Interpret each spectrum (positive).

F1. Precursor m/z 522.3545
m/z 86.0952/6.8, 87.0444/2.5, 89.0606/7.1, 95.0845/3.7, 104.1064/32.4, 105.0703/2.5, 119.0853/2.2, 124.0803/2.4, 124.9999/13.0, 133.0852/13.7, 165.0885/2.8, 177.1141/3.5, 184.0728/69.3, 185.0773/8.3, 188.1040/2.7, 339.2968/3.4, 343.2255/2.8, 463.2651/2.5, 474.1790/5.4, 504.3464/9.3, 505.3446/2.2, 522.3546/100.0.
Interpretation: Fragments are those of a lysophosphatidylcholine. Mass fits LPC 18:1, C26H52NO7P, as [M+H]+. The chain is known only by its carbons and double bonds. RT = 5.2 min.
Peaks: 86.0952 = C5H12N+ | 95.0845 = C7H11+ | 104.1064 = C5H14NO+ | 124.9999 = C2H6O4P+ | 184.0728 = C5H15NO4P+ | 522.3546 = C26H53NO7P+ (precursor)

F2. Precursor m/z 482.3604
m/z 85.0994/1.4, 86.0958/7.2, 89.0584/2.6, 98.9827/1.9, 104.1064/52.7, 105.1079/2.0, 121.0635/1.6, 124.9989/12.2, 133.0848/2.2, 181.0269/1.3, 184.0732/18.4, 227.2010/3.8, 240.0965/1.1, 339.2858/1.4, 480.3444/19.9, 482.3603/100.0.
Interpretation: Level 3: C24H52NO6P | [M+H]+ | LPC O-16:0 or isomer. Branching and the place of the chain on the backbone are not determined. Compound class: ether lysophosphatidylcholine. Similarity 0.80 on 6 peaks. RT = 5.3 min.
Peaks: 86.0958 = C5H12N+ | 98.9827 = H4O4P+ | 104.1064 = C5H14NO+ | 124.9989 = C2H6O4P+ | 184.0732 = C5H15NO4P+ | 482.3603 = C24H53NO6P+ (precursor)

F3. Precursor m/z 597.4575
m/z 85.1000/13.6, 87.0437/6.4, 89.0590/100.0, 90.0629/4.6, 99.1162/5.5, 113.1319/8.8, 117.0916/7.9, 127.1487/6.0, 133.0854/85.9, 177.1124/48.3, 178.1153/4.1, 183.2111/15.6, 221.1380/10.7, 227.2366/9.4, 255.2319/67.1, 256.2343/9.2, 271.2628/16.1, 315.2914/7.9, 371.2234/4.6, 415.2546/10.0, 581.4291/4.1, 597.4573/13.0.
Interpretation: C31H65O10+; most likely C31H64O10 as [M+H]+. No structure assigned. Likely class: Organooxygen compounds. Confidence 0.90. RT = 6.0 min.
Structure candidates for C31H64O10 [M+H]+, most likely first: CCCCCCCCCCCCCOCCOCCOCCOCCOCCOCCOCCOCCOCCO, p=0.19 | CC(C)CCCCCCCCCCOCCOCCOCCOCCOCCOCCOCCOCCOCCO, p=0.05 | CCCCCCCCCCC(C)COCCOCCOCCOCCOCCOCCOCCOCCOCCO, p=0.04 | none of these, p=0.72
Peaks: 85.1000 = C6H13+ | 87.0437 = C4H7O2+ | 89.0590 = C4H9O2+ | 99.1162 = C7H15+ | 113.1319 = C8H17+ | 133.0854 = C6H13O3+ | 221.1380 = C10H21O5+ | 227.2366 = C15H31O+ | 271.2628 = C17H35O2+ | 597.4573 = C31H65O10+ (precursor)

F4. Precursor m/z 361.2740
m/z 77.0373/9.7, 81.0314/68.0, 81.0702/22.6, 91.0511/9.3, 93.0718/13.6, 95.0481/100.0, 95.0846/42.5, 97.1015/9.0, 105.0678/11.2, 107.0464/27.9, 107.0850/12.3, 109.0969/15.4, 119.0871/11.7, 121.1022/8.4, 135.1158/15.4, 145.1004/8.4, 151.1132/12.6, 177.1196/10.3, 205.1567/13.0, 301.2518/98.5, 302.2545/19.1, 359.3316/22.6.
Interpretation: The ion is C23H37O3+. Another ion of the same compound would help confirm this. Confidence 0.95. RT = 6.2 min.
Peaks: 77.0373 = C6H5+ | 81.0702 = C6H9+ | 95.0481 = C6H7O+ | 95.0846 = C7H11+ | 97.1015 = C7H13+ | 107.0850 = C8H11+ | 135.1158 = C10H15+ | 145.1004 = C11H13+ | 205.1567 = C14H21O+ | 301.2518 = C21H33O+

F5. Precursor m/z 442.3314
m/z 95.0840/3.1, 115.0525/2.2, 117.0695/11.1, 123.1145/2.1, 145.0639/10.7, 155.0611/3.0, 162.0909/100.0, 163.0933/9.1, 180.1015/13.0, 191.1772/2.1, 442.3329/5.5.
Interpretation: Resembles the [M+H]+ spectrum of FA 18:2 amide of gamma-aminobutyric acid (m/z 366.3003); the precursor differs by +C6H4. (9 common, 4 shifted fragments) Formula C28H43NO3, [M+H]+. The scaffold is a hypothesis. RT = 6.2 min.
Peaks: 95.0840 = C7H11+ | 162.0909 = C10H12NO+ | 180.1015 = C10H14NO2+ | 442.3329 = C28H44NO3+ (precursor)

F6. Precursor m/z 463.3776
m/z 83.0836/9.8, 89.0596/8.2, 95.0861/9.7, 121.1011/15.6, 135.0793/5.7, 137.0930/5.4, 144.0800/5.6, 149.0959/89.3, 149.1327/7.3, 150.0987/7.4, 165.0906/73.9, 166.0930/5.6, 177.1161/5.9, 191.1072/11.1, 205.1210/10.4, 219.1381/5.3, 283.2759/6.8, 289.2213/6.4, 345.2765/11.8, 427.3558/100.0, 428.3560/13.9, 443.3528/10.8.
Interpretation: The ion is C29H51O4+. Confidence 0.97. RT = 6.6 min.
Structure candidates for C29H50O4 [M+H]+, most likely first: Alpha-Tocospiro A, CC(=O)C1(O)C(C)=C(C)C(=O)C12CCC(C)(CCCC(C)CCCC(C)CCCC(C)C)O2, p=0.05 | CC1=C(C)C(=O)C(CCC(C)(O)CCCC(C)CCCC(C)CCCC(C)CO)=C(C)C1=O, p=0.04 | Cc1c(C)c2c(c(C)c1O)CCC(C)(CCCC(C)CC(O)CC(C)CCCC(C)(C)O)O2, p=0.04 | Cc1c(C)c2c(c(C)c1O)CCC(C)(CCCC(C)CCCC(C)(O)CCCC(C)(C)O)O2, p=0.03 | none of these, p=0.84
Peaks: 121.1011 = C9H13+ | 135.0793 = C9H11O+ | 149.0959 = C10H13O+ | 149.1327 = C11H17+ | 165.0906 = C10H13O2+ | 205.1210 = C13H17O2+ | 345.2765 = C23H37O2+ | 427.3558 = C29H47O2+

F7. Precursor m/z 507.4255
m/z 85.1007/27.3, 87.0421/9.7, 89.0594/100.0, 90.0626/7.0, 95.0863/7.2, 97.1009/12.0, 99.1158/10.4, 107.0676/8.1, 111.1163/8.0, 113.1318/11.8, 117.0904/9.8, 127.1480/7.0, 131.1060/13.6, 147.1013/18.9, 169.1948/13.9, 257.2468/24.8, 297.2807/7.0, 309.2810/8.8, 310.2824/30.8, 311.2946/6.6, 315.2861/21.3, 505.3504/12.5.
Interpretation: C28H59O7+; most likely C28H58O7 as [M+H]+. No structure assigned. Likely class: Organooxygen compounds. Confidence 0.90. RT = 7.0 min.
Peaks: 85.1007 = C6H13+ | 97.1009 = C7H13+ | 99.1158 = C7H15+ | 111.1163 = C8H15+ | 113.1318 = C8H17+ | 117.0904 = C6H13O2+ | 127.1480 = C9H19+ | 131.1060 = C7H15O2+ | 147.1013 = C7H15O3+ | 169.1948 = C12H25+ | 257.2468 = C16H33O2+

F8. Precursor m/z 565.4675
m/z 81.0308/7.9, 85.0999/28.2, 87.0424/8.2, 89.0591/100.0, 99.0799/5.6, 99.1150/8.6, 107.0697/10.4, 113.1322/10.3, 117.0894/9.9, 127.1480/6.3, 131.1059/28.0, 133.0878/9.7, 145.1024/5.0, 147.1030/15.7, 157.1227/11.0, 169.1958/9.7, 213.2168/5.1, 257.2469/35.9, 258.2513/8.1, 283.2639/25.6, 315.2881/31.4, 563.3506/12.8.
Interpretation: C31H65O8+; most likely C31H64O8 as [M+H]+. No structure assigned. Likely class: Organooxygen compounds. Confidence 0.92. RT = 7.2 min.
Structure candidates for C31H64O8 [M+H]+, most likely first: CCCCCCCCCCCCOCC(C)OCC(C)OCC(C)OCC(C)OCC(C)OCCOCCO, p=0.44 | none of these, p=0.56
Peaks: 85.0999 = C6H13+ | 99.0799 = C6H11O+ | 107.0697 = C4H11O3+ | 113.1322 = C8H17+ | 117.0894 = C6H13O2+ | 127.1480 = C9H19+ | 131.1059 = C7H15O2+ | 257.2469 = C16H33O2+ | 315.2881 = C19H39O3+

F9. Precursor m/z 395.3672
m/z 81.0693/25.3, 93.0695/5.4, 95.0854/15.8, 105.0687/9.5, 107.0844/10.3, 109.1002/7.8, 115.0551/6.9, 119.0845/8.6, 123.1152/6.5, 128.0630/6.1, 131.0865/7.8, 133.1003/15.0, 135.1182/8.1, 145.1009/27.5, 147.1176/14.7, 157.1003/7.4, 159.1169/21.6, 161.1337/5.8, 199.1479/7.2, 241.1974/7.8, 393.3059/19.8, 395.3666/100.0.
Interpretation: The ion is C29H47+. Confidence 0.97. RT = 7.8 min.
Peaks: 81.0693 = C6H9+ | 93.0695 = C7H9+ | 95.0854 = C7H11+ | 105.0687 = C8H9+ | 107.0844 = C8H11+ | 109.1002 = C8H13+ | 119.0845 = C9H11+ | 123.1152 = C9H15+ | 133.1003 = C10H13+ | 145.1009 = C11H13+ | 157.1003 = C12H13+ | 159.1169 = C12H15+ | 199.1479 = C15H19+ | 395.3666 = C29H47+ (precursor)

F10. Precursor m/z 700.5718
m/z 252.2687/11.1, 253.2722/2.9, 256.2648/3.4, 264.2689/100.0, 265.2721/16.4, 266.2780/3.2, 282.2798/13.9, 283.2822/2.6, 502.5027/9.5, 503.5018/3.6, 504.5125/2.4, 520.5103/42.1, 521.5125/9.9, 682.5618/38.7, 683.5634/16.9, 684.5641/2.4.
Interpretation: Fragments are those of a hexosylceramide. Mass fits HexCer 18:1;O2/16:0, C40H77NO8, as [M+H]+. Double-bond positions are not determined. RT = 8.6 min

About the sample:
Species: Homo sapiens
Instrument: maXis
Sample: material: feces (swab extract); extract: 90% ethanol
Data set: AMG 500 09202016
